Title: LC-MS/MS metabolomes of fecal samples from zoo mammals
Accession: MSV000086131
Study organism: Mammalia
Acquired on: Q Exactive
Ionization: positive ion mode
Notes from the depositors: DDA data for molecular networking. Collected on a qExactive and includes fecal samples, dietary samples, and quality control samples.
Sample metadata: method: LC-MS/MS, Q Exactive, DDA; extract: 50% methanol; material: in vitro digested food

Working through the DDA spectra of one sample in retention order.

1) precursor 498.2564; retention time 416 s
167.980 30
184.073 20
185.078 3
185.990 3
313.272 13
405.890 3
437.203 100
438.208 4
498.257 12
No annotation.

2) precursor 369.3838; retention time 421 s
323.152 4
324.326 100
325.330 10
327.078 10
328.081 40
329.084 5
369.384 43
Unassigned.

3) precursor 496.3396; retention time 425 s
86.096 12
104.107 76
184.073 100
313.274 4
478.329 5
lysophosphatidylcholine; LPC 16:0; C24H50NO7P; [M+H]+. The spectrum gives chain length, not branching or attachment site.
Fragment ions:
- 86.096: C5H12N+
- 104.107: C5H14NO+
- 184.073: C5H15NO4P+
- 478.329: C24H49NO6P+ (H2O lost)

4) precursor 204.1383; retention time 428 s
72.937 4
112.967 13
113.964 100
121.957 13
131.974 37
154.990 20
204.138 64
Unknown.

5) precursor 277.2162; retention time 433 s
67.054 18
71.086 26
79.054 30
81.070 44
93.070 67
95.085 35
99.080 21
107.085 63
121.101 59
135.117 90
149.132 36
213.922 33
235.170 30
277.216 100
Ion formula C18H29O2+; adduct and structure open. Confidence 1.00.
Fragment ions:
- 67.054: C5H7+
- 71.086: C5H11+
- 79.054: C6H7+
- 81.070: C6H9+
- 93.070: C7H9+
- 95.085: C7H11+
- 99.080: C6H11O+
- 107.085: C8H11+
- 121.101: C9H13+
- 135.117: C10H15+
- 149.132: C11H17+
- 235.170: C15H23O2+ (C3H6 lost)
- 277.216: precursor

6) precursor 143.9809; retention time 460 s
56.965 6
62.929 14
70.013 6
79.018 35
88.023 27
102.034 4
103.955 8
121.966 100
Unknown.

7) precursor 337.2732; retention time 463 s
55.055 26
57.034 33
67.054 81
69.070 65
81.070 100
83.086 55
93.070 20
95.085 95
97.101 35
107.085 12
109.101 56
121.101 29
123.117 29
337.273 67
Ion formula C21H37O3+; adduct and structure open. Confidence 1.00.
Fragment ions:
- 55.055: C4H7+
- 57.034: C3H5O+
- 67.054: C5H7+
- 69.070: C5H9+
- 81.070: C6H9+
- 83.086: C6H11+
- 93.070: C7H9+
- 95.085: C7H11+
- 97.101: C7H13+
- 107.085: C8H11+
- 109.101: C8H13+
- 121.101: C9H13+
- 123.117: C9H15+
- 337.273: precursor

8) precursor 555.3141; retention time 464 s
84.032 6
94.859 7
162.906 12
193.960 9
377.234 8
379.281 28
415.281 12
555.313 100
Unassigned.

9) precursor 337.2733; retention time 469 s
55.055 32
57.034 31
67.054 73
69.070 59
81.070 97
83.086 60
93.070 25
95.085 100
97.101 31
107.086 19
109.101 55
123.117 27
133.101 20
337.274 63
[M+H-H2O]+ of MG 18:2, C21H38O4. Confidence 0.91.
Fragment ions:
- 55.055: C4H7+
- 57.034: C3H5O+
- 67.054: C5H7+
- 69.070: C5H9+
- 81.070: C6H9+
- 83.086: C6H11+
- 93.070: C7H9+
- 95.085: C7H11+
- 97.101: C7H13+
- 107.086: C8H11+
- 109.101: C8H13+
- 123.117: C9H15+
- 133.101: C10H13+
- 337.274: precursor

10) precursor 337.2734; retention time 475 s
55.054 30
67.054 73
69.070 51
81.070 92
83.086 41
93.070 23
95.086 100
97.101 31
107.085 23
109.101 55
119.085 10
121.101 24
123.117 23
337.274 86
Ion formula C21H37O3+; adduct and structure open. Confidence 1.00.
Fragment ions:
- 55.054: C4H7+
- 67.054: C5H7+
- 69.070: C5H9+
- 81.070: C6H9+
- 83.086: C6H11+
- 93.070: C7H9+
- 95.086: C7H11+
- 97.101: C7H13+
- 107.085: C8H11+
- 109.101: C8H13+
- 119.085: C9H11+
- 121.101: C9H13+
- 123.117: C9H15+
- 337.274: precursor

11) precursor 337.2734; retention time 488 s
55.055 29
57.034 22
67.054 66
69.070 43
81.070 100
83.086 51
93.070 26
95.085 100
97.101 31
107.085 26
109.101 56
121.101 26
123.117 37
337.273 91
Ion formula C21H37O3+; adduct and structure open. Confidence 1.00.
Fragment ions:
- 55.055: C4H7+
- 57.034: C3H5O+
- 67.054: C5H7+
- 69.070: C5H9+
- 81.070: C6H9+
- 83.086: C6H11+
- 93.070: C7H9+
- 95.085: C7H11+
- 97.101: C7H13+
- 107.085: C8H11+
- 109.101: C8H13+
- 121.101: C9H13+
- 123.117: C9H15+
- 337.273: precursor

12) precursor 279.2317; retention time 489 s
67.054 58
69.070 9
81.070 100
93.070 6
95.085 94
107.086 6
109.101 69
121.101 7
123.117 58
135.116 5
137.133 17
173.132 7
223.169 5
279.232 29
Ion formula C18H31O2+; adduct and structure open. Confidence 1.00.
Fragment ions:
- 67.054: C5H7+
- 69.070: C5H9+
- 81.070: C6H9+
- 93.070: C7H9+
- 95.085: C7H11+
- 107.086: C8H11+
- 109.101: C8H13+
- 121.101: C9H13+
- 123.117: C9H15+
- 135.116: C10H15+
- 137.133: C10H17+
- 223.169: C14H23O2+ (C4H8 lost)
- 279.232: precursor

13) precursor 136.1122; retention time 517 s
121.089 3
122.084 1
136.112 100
Ion formula C9H14N+; adduct and structure open. Confidence 1.00.
Fragment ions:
- 121.089: C8H11N+•
- 136.112: precursor

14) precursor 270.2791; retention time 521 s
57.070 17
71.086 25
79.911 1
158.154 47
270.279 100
Ion C17H36NO+, likely [M+H]+ of C17H35NO; structure open. Confidence 0.97.
Fragment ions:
- 57.070: C4H9+
- 71.086: C5H11+
- 158.154: C9H20NO+
- 270.279: precursor
Ranked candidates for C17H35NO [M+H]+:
- N,N-bis(2-ethylhexyl)formamide, CCCCC(CC)CN(C=O)CC(CC)CCCC (0.28)
- N,N-dioctylformamide, CCCCCCCCN(C=O)CCCCCCCC (0.06)
- N-octylnonanamide, CCCCCCCCNC(=O)CCCCCCCC (0.04)
- none of these (0.62)

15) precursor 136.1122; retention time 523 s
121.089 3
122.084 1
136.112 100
Ion formula C9H14N+; adduct and structure open. Confidence 1.00.
Fragment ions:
- 121.089: C8H11N+•
- 136.112: precursor

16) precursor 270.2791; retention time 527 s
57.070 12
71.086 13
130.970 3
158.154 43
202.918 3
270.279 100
Ion C17H36NO+, likely [M+H]+ of C17H35NO; structure open. Confidence 0.97.
Fragment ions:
- 57.070: C4H9+
- 71.086: C5H11+
- 158.154: C9H20NO+
- 270.279: precursor
Ranked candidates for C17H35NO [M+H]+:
- N,N-bis(2-ethylhexyl)formamide, CCCCC(CC)CN(C=O)CC(CC)CCCC (0.28)
- N,N-dioctylformamide, CCCCCCCCN(C=O)CCCCCCCC (0.06)
- N-octylnonanamide, CCCCCCCCNC(=O)CCCCCCCC (0.04)
- none of these (0.62)

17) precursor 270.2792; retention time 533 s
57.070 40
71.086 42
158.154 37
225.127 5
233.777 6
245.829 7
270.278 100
Ion C17H36NO+, likely [M+H]+ of C17H35NO; structure open. Confidence 0.97.
Fragment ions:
- 57.070: C4H9+
- 71.086: C5H11+
- 158.154: C9H20NO+
- 270.278: precursor
Ranked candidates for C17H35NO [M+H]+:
- N,N-bis(2-ethylhexyl)formamide, CCCCC(CC)CN(C=O)CC(CC)CCCC (0.28)
- N,N-dioctylformamide, CCCCCCCCN(C=O)CCCCCCCC (0.06)
- N-octylnonanamide, CCCCCCCCNC(=O)CCCCCCCC (0.04)
- none of these (0.62)

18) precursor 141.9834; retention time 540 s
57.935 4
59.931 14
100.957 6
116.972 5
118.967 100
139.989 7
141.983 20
Not annotated.

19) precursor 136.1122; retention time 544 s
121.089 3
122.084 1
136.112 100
Ion formula C9H14N+; adduct and structure open. Confidence 1.00.
Fragment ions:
- 121.089: C8H11N+•
- 136.112: precursor

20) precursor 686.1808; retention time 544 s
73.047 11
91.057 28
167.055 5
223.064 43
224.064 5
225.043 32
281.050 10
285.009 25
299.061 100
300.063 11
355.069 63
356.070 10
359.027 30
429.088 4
Unknown.
